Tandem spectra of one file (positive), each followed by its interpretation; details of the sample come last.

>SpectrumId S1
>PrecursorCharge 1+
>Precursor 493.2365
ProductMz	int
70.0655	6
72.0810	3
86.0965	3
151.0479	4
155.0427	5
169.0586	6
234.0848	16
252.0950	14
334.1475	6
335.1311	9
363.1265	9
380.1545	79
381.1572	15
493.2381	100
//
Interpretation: Ion C20H34N6NaO7+, likely [M+Na]+ of C20H34N6O7; structure open. Retention 99 s.
Fragment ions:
493.2381 = C20H34N6NaO7+ precursor
363.1265 = C14H20N4NaO6+
334.1475 = C13H21N5NaO4+
169.0586 = C5H10N2NaO3+
155.0427 = C4H8N2NaO3+
151.0479 = C5H8N2NaO2+
86.0965 = C5H12N+
70.0655 = C4H8N+
Candidates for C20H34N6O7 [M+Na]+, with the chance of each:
CCC(C)C(NC(=O)C(CCC(N)=O)NC(=O)C1CCCN1C(=O)C(N)CC(N)=O)C(=O)O (in silico) (0.10)
not listed (0.90)

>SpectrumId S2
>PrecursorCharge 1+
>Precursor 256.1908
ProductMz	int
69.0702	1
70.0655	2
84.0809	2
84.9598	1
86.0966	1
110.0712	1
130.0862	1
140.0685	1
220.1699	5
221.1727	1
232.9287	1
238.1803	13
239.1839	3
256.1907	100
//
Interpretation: Ion C14H26NO3+, likely [M+H]+ of C14H25NO3; structure open. Retention 104 s.
Fragment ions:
256.1907 = C14H26NO3+ precursor
238.1803 = C14H24NO2+ (H2O lost)
220.1699 = C14H22NO+ (2 H2O lost)
130.0862 = C6H12NO2+
86.0966 = C5H12N+
84.0809 = C5H10N+
70.0655 = C4H8N+
69.0702 = C5H9+

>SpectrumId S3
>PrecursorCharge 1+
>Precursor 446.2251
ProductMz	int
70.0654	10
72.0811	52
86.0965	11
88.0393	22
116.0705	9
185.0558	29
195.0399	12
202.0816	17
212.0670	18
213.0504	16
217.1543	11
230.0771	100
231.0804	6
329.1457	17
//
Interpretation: Ion C18H32N5O8+, likely [M+H]+ of C18H31N5O8; structure open. Likely class: Polypeptides. Retention 57 s.
Fragment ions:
329.1457 = C13H21N4O6+
230.0771 = C8H12N3O5+
217.1543 = C10H21N2O3+
213.0504 = C8H9N2O5+
212.0670 = C8H10N3O4+
202.0816 = C7H12N3O4+
195.0399 = C8H7N2O4+
185.0558 = C7H9N2O4+
116.0705 = C5H10NO2+
88.0393 = C3H6NO2+
86.0965 = C5H12N+
72.0811 = C4H10N+
70.0654 = C4H8N+
Candidates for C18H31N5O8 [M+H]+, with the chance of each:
CC(C)C(NC(=O)C(NC(=O)C(CC(N)=O)NC(=O)C(N)CC(=O)O)C(C)C)C(=O)O (in silico) (0.18)
not listed (0.82)

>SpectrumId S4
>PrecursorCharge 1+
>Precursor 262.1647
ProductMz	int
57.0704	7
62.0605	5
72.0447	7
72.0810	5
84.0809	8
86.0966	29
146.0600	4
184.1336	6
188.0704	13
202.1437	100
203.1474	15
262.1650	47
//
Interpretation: Composition C12H24NO5+; not identified further. Retention 57 s.
Fragment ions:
262.1650 = C12H24NO5+ precursor
202.1437 = C10H20NO3+ (C2H4O2 lost)
184.1336 = C10H18NO2+ (C2H6O3 lost)
146.0600 = C9H8NO+
86.0966 = C5H12N+
84.0809 = C5H10N+
72.0810 = C4H10N+
72.0447 = C3H6NO+
62.0605 = C2H8NO+
57.0704 = C4H9+

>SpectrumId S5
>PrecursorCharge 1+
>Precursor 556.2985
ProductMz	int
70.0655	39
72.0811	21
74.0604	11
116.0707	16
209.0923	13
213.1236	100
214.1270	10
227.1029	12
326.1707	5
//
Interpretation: Ion C25H42N5O9+, likely [M+H]+ of C25H41N5O9; structure open. Likely class: Polypeptides. Retention 108 s.
Fragment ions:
326.1707 = C15H24N3O5+
227.1029 = C10H15N2O4+
213.1236 = C10H17N2O3+
209.0923 = C10H13N2O3+
116.0707 = C5H10NO2+
74.0604 = C3H8NO+
72.0811 = C4H10N+
70.0655 = C4H8N+
Candidates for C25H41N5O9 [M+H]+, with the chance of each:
CC(=O)NC(C(=O)NC(C(=O)NC(C(=O)N1CCCC1C(=O)N1CCCC1C(=O)O)C(C)C)C(C)O)C(C)O (in silico) (0.20)
not listed (0.80)

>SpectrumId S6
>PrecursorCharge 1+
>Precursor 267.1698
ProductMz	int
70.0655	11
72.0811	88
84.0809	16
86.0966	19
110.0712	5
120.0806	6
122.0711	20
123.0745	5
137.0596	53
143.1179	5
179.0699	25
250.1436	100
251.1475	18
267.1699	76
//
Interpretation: Composition C14H23N2O3+; not identified further. Retention 49 s.
Fragment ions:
267.1699 = C14H23N2O3+ precursor
250.1436 = C14H20NO3+ (NH3 lost)
179.0699 = C10H11O3+ (C4H12N2 lost)
143.1179 = C7H15N2O+
137.0596 = C8H9O2+
120.0806 = C8H10N+
86.0966 = C5H12N+
84.0809 = C5H10N+
72.0811 = C4H10N+
70.0655 = C4H8N+

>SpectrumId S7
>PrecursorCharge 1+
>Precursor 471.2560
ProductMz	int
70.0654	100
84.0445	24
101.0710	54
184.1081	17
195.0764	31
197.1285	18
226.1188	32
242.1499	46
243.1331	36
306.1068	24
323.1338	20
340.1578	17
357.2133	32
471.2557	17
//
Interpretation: Ion C20H35N6O7+, likely [M+H]+ of C20H34N6O7; structure open. Retention 98 s.
Fragment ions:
471.2557 = C20H35N6O7+ precursor
357.2133 = C16H29N4O5+
323.1338 = C14H19N4O5+
243.1331 = C11H19N2O4+
242.1499 = C11H20N3O3+
226.1188 = C10H16N3O3+
197.1285 = C10H17N2O2+
195.0764 = C9H11N2O3+
184.1081 = C8H14N3O2+
101.0710 = C4H9N2O+
84.0445 = C4H6NO+
70.0654 = C4H8N+
Candidates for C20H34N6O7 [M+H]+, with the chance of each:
CC(C)CC(NC(=O)C(CCC(N)=O)NC(=O)C1CCCN1C(=O)C(N)CC(N)=O)C(=O)O (in silico) (0.09)
CCC(C)C(NC(=O)C(CCC(N)=O)NC(=O)C1CCCN1C(=O)C(N)CC(N)=O)C(=O)O (in silico) (0.04)
not listed (0.87)

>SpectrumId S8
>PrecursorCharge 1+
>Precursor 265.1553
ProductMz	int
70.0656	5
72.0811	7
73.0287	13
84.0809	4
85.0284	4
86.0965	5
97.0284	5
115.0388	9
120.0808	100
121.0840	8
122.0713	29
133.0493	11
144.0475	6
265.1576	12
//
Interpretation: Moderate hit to Phenylalanylvaline, CC(C)C(NC(=O)C(N)Cc1ccccc1)C(=O)O; C14H20N2O3 as [M+H]+. The formula is firmer than the structure. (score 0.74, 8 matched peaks). Retention 86 s.
Fragment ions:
265.1576 = C14H21N2O3+ precursor
120.0808 = C8H10N+
86.0965 = C5H12N+
84.0809 = C5H10N+
72.0811 = C4H10N+
70.0656 = C4H8N+

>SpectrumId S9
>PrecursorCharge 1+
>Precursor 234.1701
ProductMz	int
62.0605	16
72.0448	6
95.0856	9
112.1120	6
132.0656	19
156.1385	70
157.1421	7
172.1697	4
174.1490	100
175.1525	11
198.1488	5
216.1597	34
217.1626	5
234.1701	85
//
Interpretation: Ion C11H24NO4+, likely [M+H]+ of C11H23NO4; structure open. Retention 99 s.
Fragment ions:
234.1701 = C11H24NO4+ precursor
216.1597 = C11H22NO3+ (H2O lost)
198.1488 = C11H20NO2+ (2 H2O lost)
174.1490 = C9H20NO2+ (C2H4O2 lost)
172.1697 = C10H22NO+ (CH2O3 lost)
156.1385 = C9H18NO+ (C2H6O3 lost)
132.0656 = C5H10NO3+
112.1120 = C7H14N+
95.0856 = C7H11+
72.0448 = C3H6NO+
62.0605 = C2H8NO+
Candidates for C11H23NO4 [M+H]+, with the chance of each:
CCCCCC(O)C(CC(=O)O)NCCO (in silico) (0.10)
not listed (0.90)

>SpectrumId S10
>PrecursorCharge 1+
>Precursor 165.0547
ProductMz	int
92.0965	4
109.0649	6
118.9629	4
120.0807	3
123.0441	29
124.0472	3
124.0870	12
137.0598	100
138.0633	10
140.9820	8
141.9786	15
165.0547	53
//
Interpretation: Composition C9H9O3+; not identified further. Retention 69 s.
Fragment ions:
165.0547 = C9H9O3+ precursor
137.0598 = C8H9O2+ (CO lost)
123.0441 = C7H7O2+ (C2H2O lost)
109.0649 = C7H9O+ (C2O2 lost)

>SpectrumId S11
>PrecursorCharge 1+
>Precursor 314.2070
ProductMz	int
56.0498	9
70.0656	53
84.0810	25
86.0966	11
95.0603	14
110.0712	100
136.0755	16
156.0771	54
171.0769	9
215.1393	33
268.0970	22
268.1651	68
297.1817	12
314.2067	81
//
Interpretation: Ion C15H28N3O4+, likely [M+H]+ of C15H27N3O4; structure open. Retention 48 s.
Fragment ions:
314.2067 = C15H28N3O4+ precursor
297.1817 = C15H25N2O4+ (NH3 lost)
268.1651 = C13H22N3O3+ (C2H6O lost)
215.1393 = C10H19N2O3+ (C5H9NO lost)
171.0769 = C7H11N2O3+
156.0771 = C6H10N3O2+
136.0755 = C8H10NO+
110.0712 = C5H8N3+
95.0603 = C5H7N2+
86.0966 = C5H12N+
84.0810 = C5H10N+
70.0656 = C4H8N+
56.0498 = C3H6N+

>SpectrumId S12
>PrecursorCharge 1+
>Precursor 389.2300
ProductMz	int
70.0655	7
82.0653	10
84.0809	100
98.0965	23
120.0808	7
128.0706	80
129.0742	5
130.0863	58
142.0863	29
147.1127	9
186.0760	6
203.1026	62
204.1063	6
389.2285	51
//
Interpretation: Ion C18H33N2O7+, likely [M+H]+ of C18H32N2O7; structure open. Retention 98 s.
Fragment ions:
389.2285 = C18H33N2O7+ precursor
203.1026 = C8H15N2O4+
186.0760 = C8H12NO4+
147.1127 = C6H15N2O2+
142.0863 = C7H12NO2+
130.0863 = C6H12NO2+
128.0706 = C6H10NO2+
120.0808 = C8H10N+
98.0965 = C6H12N+
84.0809 = C5H10N+
82.0653 = C5H8N+
70.0655 = C4H8N+

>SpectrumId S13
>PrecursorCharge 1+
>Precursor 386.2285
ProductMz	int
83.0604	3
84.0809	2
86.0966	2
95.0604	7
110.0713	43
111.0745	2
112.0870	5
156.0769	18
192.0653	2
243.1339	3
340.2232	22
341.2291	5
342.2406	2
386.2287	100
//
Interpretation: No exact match. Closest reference: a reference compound, CCCCCC(C)NC(Cc1cnc[nH]1)C(=O)O ([M+H]+ 254.1863), shifted by +132.0423 (+C5H8O4). Formula C18H31N3O6, [M+H]+. The link is tentative. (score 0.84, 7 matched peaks). Retention 88 s.
Fragment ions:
386.2287 = C18H32N3O6+ precursor
342.2406 = C17H32N3O4+ (CO2 lost)
340.2232 = C17H30N3O4+ (CH2O2 lost)
156.0769 = C6H10N3O2+
112.0870 = C5H10N3+
110.0713 = C5H8N3+
95.0604 = C5H7N2+
83.0604 = C4H7N2+

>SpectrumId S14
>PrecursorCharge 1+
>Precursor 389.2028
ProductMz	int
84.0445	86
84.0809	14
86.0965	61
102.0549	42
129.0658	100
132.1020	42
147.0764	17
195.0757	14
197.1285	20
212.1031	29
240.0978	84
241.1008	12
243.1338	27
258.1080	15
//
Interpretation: Ion C16H29N4O7+, likely [M+H]+ of C16H28N4O7; structure open. Retention 49 s.
Fragment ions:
258.1080 = C10H16N3O5+
243.1338 = C11H19N2O4+
240.0978 = C10H14N3O4+
212.1031 = C9H14N3O3+
197.1285 = C10H17N2O2+
195.0757 = C9H11N2O3+
147.0764 = C5H11N2O3+
132.1020 = C6H14NO2+
129.0658 = C5H9N2O2+
102.0549 = C4H8NO2+
86.0965 = C5H12N+
84.0809 = C5H10N+
84.0445 = C4H6NO+

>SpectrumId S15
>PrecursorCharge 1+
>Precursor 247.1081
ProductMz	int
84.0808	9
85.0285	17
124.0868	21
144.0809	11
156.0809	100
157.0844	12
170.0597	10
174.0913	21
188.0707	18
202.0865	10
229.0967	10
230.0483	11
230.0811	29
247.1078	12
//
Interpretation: Ion C13H15N2O3+, likely [M+H]+ of C13H14N2O3; structure open. Retention 85 s.
Fragment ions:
247.1078 = C13H15N2O3+ precursor
230.0811 = C13H12NO3+ (NH3 lost)
229.0967 = C13H13N2O2+ (H2O lost)
202.0865 = C12H12NO2+ (CH3NO lost)
188.0707 = C11H10NO2+ (C2H5NO lost)
174.0913 = C11H12NO+ (C2H3NO2 lost)
170.0597 = C11H8NO+ (C2H7NO2 lost)
156.0809 = C11H10N+ (C2H5NO3 lost)
144.0809 = C10H10N+
85.0285 = C4H5O2+
84.0808 = C5H10N+
Candidates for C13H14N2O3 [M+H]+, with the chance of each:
O=C(O)C1Cc2c([nH]c3ccccc23)C(CO)N1 (0.43)
2-amino-5-(1H-indol-3-yl)-4-oxopentanoic acid, NC(CC(=O)Cc1c[nH]c2ccccc12)C(=O)O (0.04)
not listed (0.53)

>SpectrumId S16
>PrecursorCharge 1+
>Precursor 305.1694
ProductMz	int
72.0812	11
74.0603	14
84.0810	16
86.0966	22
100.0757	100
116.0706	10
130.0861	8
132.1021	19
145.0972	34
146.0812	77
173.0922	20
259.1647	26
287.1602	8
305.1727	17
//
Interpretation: Ion C13H25N2O6+, likely [M+H]+ of C13H24N2O6; structure open. Retention 60 s.
Fragment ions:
305.1727 = C13H25N2O6+ precursor
287.1602 = C13H23N2O5+ (H2O lost)
259.1647 = C12H23N2O4+ (CH2O2 lost)
173.0922 = C7H13N2O3+
146.0812 = C6H12NO3+
145.0972 = C6H13N2O2+
132.1021 = C6H14NO2+
130.0861 = C6H12NO2+
116.0706 = C5H10NO2+
100.0757 = C5H10NO+
86.0966 = C5H12N+
84.0810 = C5H10N+
74.0603 = C3H8NO+
72.0812 = C4H10N+
Candidates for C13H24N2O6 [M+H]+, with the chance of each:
CCC(C)C(NC(=O)C(NC(C)C(=O)O)C(C)O)C(=O)O (in silico) (0.05)
CCC(C)C(NC(=O)C(C)NC(C(=O)O)C(C)O)C(=O)O (in silico) (0.05)
not listed (0.90)

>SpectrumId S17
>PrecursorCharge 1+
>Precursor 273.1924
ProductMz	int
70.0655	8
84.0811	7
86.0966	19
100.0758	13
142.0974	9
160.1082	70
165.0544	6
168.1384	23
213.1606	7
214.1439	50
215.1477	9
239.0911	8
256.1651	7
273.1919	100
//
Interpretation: Ion C12H25N4O3+, likely [M+H]+ of C12H24N4O3; structure open. Retention 105 s.
Fragment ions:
273.1919 = C12H25N4O3+ precursor
256.1651 = C12H22N3O3+ (NH3 lost)
214.1439 = C11H20NO3+ (CH5N3 lost)
213.1606 = C11H21N2O2+ (CH4N2O lost)
168.1384 = C10H18NO+
160.1082 = C6H14N3O2+
142.0974 = C6H12N3O+
100.0758 = C5H10NO+
86.0966 = C5H12N+
84.0811 = C5H10N+
70.0655 = C4H8N+
Candidates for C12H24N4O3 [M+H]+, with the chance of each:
CCC(C)C(NC(=O)CCCCNC(=N)N)C(=O)O (in silico) (0.18)
CC(C)CC(NC(=O)CCCCNC(=N)N)C(=O)O (in silico) (0.04)
not listed (0.78)

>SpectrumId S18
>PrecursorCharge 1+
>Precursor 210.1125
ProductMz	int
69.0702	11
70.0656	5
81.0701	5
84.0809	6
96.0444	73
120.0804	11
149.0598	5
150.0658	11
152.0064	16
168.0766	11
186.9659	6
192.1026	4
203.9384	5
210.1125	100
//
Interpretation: Composition C11H16NO3+; not identified further. Retention 75 s.
Fragment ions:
210.1125 = C11H16NO3+ precursor
192.1026 = C11H14NO2+ (H2O lost)
149.0598 = C9H9O2+ (C2H7NO lost)
120.0804 = C8H10N+ (C3H6O3 lost)
96.0444 = C5H6NO+
84.0809 = C5H10N+
81.0701 = C6H9+
70.0656 = C4H8N+
69.0702 = C5H9+

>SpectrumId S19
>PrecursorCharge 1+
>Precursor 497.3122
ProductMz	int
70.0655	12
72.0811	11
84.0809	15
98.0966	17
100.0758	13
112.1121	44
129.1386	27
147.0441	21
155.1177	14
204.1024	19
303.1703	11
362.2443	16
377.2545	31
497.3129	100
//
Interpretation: Ion C28H41N4O4+, likely [M+H]+ of C28H40N4O4; structure open. Retention 103 s.
Fragment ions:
497.3129 = C28H41N4O4+ precursor
377.2545 = C20H33N4O3+
362.2443 = C20H32N3O3+
303.1703 = C17H23N2O3+
204.1024 = C12H14NO2+
155.1177 = C8H15N2O+
147.0441 = C9H7O2+
129.1386 = C7H17N2+
112.1121 = C7H14N+
100.0758 = C5H10NO+
98.0966 = C6H12N+
84.0809 = C5H10N+
72.0811 = C4H10N+
70.0655 = C4H8N+
Candidates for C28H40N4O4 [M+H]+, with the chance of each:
O=C1CC(c2ccc(O)cc2)NCCCNCCCCN(C(=O)CCc2ccc(O)cc2)CCCN1 (in silico) (0.20)
not listed (0.80)

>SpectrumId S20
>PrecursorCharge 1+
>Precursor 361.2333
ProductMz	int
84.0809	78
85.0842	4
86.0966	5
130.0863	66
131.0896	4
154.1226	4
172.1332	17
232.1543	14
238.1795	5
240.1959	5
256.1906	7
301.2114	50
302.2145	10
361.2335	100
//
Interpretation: Ion C17H33N2O6+, likely [M+H]+ of C17H32N2O6; structure open. Likely class: Carboxylic acids and derivatives. Retention 91 s.
Fragment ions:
361.2335 = C17H33N2O6+ precursor
301.2114 = C15H29N2O4+ (C2H4O2 lost)
256.1906 = C14H26NO3+
240.1959 = C14H26NO2+
238.1795 = C14H24NO2+
232.1543 = C11H22NO4+
172.1332 = C9H18NO2+
154.1226 = C9H16NO+
130.0863 = C6H12NO2+
86.0966 = C5H12N+
84.0809 = C5H10N+

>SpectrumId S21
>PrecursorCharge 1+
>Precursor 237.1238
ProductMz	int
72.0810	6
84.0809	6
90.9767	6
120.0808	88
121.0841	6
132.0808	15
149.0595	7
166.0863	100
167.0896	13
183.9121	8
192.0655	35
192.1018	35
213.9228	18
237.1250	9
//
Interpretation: Composition C12H17N2O3+; not identified further. Retention 55 s.
Fragment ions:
237.1250 = C12H17N2O3+ precursor
192.1018 = C11H14NO2+ (CH3NO lost)
192.0655 = C10H10NO3+ (C2H7N lost)
166.0863 = C9H12NO2+ (C3H5NO lost)
149.0595 = C9H9O2+ (C3H8N2O lost)
132.0808 = C9H10N+
120.0808 = C8H10N+
84.0809 = C5H10N+
72.0810 = C4H10N+
Candidates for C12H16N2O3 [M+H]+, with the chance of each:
Ala-phe, CC(N)C(=O)NC(Cc1ccccc1)C(=O)O (0.29)
2-(ethylcarbamoylamino)-3-phenylpropanoic acid, CCNC(=O)NC(Cc1ccccc1)C(=O)O (0.08)
beta-Ala-Phe, NCCC(=O)NC(Cc1ccccc1)C(=O)O (0.03)
not listed (0.60)

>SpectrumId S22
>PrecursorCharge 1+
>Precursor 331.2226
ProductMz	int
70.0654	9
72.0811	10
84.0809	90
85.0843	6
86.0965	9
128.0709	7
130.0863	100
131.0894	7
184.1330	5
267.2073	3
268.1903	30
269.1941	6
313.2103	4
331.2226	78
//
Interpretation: Level 3: related to the [M+H]+ ion of Lys-C8:0, CCCCCCCC(=O)NC(CCCCN)C(=O)O, with +C2H2O2 (+58.0055 Da). Likely C16H30N2O5, observed as [M+H]+. The scaffold is a hypothesis. Retention 83 s.
Fragment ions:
331.2226 = C16H31N2O5+ precursor
313.2103 = C16H29N2O4+ (H2O lost)
268.1903 = C15H26NO3+ (CH5NO2 lost)
184.1330 = C10H18NO2+
130.0863 = C6H12NO2+
128.0709 = C6H10NO2+
86.0965 = C5H12N+
84.0809 = C5H10N+
72.0811 = C4H10N+
70.0654 = C4H8N+

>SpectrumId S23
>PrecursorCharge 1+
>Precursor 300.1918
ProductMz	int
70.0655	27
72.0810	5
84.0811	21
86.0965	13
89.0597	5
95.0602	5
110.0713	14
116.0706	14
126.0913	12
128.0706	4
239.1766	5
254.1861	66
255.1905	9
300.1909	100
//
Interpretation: Ion C14H26N3O4+, likely [M+H]+ of C14H25N3O4; structure open. Retention 60 s.
Fragment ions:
300.1909 = C14H26N3O4+ precursor
254.1861 = C13H24N3O2+ (CH2O2 lost)
239.1766 = C13H23N2O2+ (CH3NO2 lost)
128.0706 = C6H10NO2+
126.0913 = C7H12NO+
116.0706 = C5H10NO2+
110.0713 = C5H8N3+
95.0602 = C5H7N2+
86.0965 = C5H12N+
84.0811 = C5H10N+
72.0810 = C4H10N+
70.0655 = C4H8N+

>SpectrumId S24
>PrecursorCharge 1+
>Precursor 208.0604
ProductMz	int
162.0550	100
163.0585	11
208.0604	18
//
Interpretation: Ion C10H10NO4+, likely [M+H]+ of C10H9NO4; structure open. Retention 87 s.
Fragment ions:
208.0604 = C10H10NO4+ precursor
162.0550 = C9H8NO2+ (CH2O2 lost)

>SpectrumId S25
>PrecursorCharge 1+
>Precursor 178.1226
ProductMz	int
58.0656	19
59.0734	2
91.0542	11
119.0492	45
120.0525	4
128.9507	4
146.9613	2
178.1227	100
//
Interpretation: Composition C11H16NO+; not identified further. Retention 68 s.
Fragment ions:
178.1227 = C11H16NO+ precursor
119.0492 = C8H7O+ (C3H9N lost)
91.0542 = C7H7+ (C4H9NO lost)
58.0656 = C3H8N+
Candidates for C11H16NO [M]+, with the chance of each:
(3-formylphenyl)methyl-trimethylazanium, C[N+](C)(C)Cc1cccc(C=O)c1 (0.18)
(2-formylphenyl)methyl-trimethylazanium, C[N+](C)(C)Cc1ccccc1C=O (0.18)
trimethyl(phenacyl)azanium, C[N+](C)(C)CC(=O)c1ccccc1 (0.16)
(4-formylphenyl)methyl-trimethylazanium, C[N+](C)(C)Cc1ccc(C=O)cc1 (0.04)
not listed (0.44)

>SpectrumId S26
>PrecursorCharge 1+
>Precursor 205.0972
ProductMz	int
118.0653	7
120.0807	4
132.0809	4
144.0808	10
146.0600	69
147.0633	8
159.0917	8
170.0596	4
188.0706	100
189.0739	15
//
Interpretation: Putatively Tryptophan (C11H12N2O2, [M+H]+): NC(Cc1c[nH]c2ccccc12)C(=O)O Alternative with the same formula: O=C(O)CNCc1c[nH]c2ccccc12. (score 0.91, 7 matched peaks). Retention 53 s.
Fragment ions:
188.0706 = C11H10NO2+ (NH3 lost)
170.0596 = C11H8NO+ (H2O + NH3 lost)
159.0917 = C10H11N2+ (CH2O2 lost)
146.0600 = C9H8NO+ (C2H5NO lost)
144.0808 = C10H10N+ (CH3NO2 lost)
132.0809 = C9H10N+ (C2H3NO2 lost)
118.0653 = C8H8N+ (C3H5NO2 lost)

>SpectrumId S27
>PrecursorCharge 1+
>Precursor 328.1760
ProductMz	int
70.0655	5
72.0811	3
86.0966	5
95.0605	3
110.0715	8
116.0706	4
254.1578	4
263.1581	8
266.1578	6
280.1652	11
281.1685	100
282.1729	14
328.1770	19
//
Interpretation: No confident match or formula. Retention 99 s.

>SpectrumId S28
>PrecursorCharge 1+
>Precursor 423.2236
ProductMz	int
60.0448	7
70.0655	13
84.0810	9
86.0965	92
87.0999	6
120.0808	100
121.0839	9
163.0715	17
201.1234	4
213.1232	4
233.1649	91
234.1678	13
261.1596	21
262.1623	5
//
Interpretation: Ion C20H31N4O6+, likely [M+H]+ of C20H30N4O6; structure open. Retention 97 s.
Fragment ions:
261.1596 = C15H21N2O2+
233.1649 = C14H21N2O+
213.1232 = C10H17N2O3+
201.1234 = C9H17N2O3+
163.0715 = C5H11N2O4+
120.0808 = C8H10N+
86.0965 = C5H12N+
84.0810 = C5H10N+
70.0655 = C4H8N+
60.0448 = C2H6NO+
Candidates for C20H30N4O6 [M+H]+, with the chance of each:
CCC(C)C(NC(=O)C(N)Cc1ccccc1)C(=O)NC(CO)C(=O)NCC(=O)O (in silico) (0.18)
not listed (0.82)

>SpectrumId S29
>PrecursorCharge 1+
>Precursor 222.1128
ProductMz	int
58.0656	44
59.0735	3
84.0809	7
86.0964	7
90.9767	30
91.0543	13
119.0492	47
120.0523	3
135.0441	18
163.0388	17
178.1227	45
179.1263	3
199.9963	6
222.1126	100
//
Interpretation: Composition C12H16NO3+; not identified further. Retention 67 s.
Fragment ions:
222.1126 = C12H16NO3+ precursor
178.1227 = C11H16NO+ (CO2 lost)
163.0388 = C9H7O3+ (C3H9N lost)
135.0441 = C8H7O2+ (C4H9NO lost)
119.0492 = C8H7O+
91.0543 = C7H7+
86.0964 = C5H12N+
84.0809 = C5H10N+
58.0656 = C3H8N+
Candidates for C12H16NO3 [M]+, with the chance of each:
C[N+](C)(C)CC(=O)c1ccc(C(=O)O)cc1 (in silico) (0.09)
C[N+](C)(C)C(C(=O)O)C(=O)c1ccccc1 (in silico) (0.07)
not listed (0.84)

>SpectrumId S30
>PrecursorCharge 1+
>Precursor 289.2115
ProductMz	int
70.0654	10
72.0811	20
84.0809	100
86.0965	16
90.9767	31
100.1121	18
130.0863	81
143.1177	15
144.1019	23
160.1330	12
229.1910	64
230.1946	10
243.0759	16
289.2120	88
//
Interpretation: Ion C14H29N2O4+, likely [M+H]+ of C14H28N2O4; structure open. Likely class: Carboxylic acids and derivatives. Retention 62 s.
Fragment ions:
289.2120 = C14H29N2O4+ precursor
229.1910 = C12H25N2O2+ (C2H4O2 lost)
160.1330 = C8H18NO2+
144.1019 = C7H14NO2+
143.1177 = C7H15N2O+
130.0863 = C6H12NO2+
100.1121 = C6H14N+
86.0965 = C5H12N+
84.0809 = C5H10N+
72.0811 = C4H10N+
70.0654 = C4H8N+

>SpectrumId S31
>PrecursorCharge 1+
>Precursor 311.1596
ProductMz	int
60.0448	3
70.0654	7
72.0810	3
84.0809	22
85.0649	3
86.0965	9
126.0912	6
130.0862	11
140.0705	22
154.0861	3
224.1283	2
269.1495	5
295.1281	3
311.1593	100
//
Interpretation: Ion C15H23N2O5+, likely [M+H]+ of C15H22N2O5; structure open. Retention 56 s.
Fragment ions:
311.1593 = C15H23N2O5+ precursor
295.1281 = C14H19N2O5+ (CH4 lost)
269.1495 = C13H21N2O4+ (C2H2O lost)
224.1283 = C12H18NO3+ (C3H5NO2 lost)
154.0861 = C8H12NO2+
140.0705 = C7H10NO2+
130.0862 = C6H12NO2+
126.0912 = C7H12NO+
86.0965 = C5H12N+
85.0649 = C5H9O+
84.0809 = C5H10N+
72.0810 = C4H10N+
70.0654 = C4H8N+
60.0448 = C2H6NO+
Candidates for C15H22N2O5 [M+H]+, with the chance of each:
COc1cn(CCCCC(NC(C)=O)C(=O)O)c(C)cc1=O (in silico) (0.07)
CCc1c(O)c(=O)ccn1CCCCC(NC(C)=O)C(=O)O (in silico) (0.03)
not listed (0.90)

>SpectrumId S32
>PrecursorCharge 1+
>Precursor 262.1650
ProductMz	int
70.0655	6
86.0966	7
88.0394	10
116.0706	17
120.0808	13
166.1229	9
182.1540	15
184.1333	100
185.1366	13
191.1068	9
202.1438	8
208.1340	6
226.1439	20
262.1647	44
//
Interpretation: Composition C12H24NO5+; not identified further. Retention 106 s.
Fragment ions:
262.1647 = C12H24NO5+ precursor
226.1439 = C12H20NO3+ (2 H2O lost)
208.1340 = C12H18NO2+ (3 H2O lost)
202.1438 = C10H20NO3+ (C2H4O2 lost)
191.1068 = C12H15O2+ (H9NO3 lost)
184.1333 = C10H18NO2+ (C2H6O3 lost)
182.1540 = C11H20NO+ (CH4O4 lost)
166.1229 = C10H16NO+ (C2H8O4 lost)
120.0808 = C8H10N+
116.0706 = C5H10NO2+
88.0394 = C3H6NO2+
86.0966 = C5H12N+
70.0655 = C4H8N+

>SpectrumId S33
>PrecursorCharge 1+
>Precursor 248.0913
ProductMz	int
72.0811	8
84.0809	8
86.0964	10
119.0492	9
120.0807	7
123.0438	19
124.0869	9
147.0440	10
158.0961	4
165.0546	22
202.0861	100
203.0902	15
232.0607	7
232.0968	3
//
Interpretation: Ion C13H14NO4+, likely [M+H]+ of C13H13NO4; structure open. Retention 72 s.
Fragment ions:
232.0607 = C12H10NO4+ (CH4 lost)
202.0861 = C12H12NO2+ (CH2O2 lost)
165.0546 = C9H9O3+ (C4H5NO lost)
147.0440 = C9H7O2+
123.0438 = C7H7O2+
120.0807 = C8H10N+
119.0492 = C8H7O+
84.0809 = C5H10N+
Candidates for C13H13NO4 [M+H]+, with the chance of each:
2-(but-2-ynoylamino)-3-(4-hydroxyphenyl)propanoic acid, CC#CC(=O)NC(Cc1ccc(O)cc1)C(=O)O (0.40)
not listed (0.60)

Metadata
Organism: Mus musculus
MS platform: Q Exactive
Preparation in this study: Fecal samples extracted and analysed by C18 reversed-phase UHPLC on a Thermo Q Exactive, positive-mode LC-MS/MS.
Medium: regular chow diet
Latitude and longitude as deposited: 42.06 N, 87.67 W
Time: before sleep disruption
Strain: C57BL/6N
Material: feces
Method: C18 RP UHPLC, Q Exactive, positive mode
Treatment: sleep disruption
Dataset: ONR MouseStudy
Keywords: Sleep Disruption
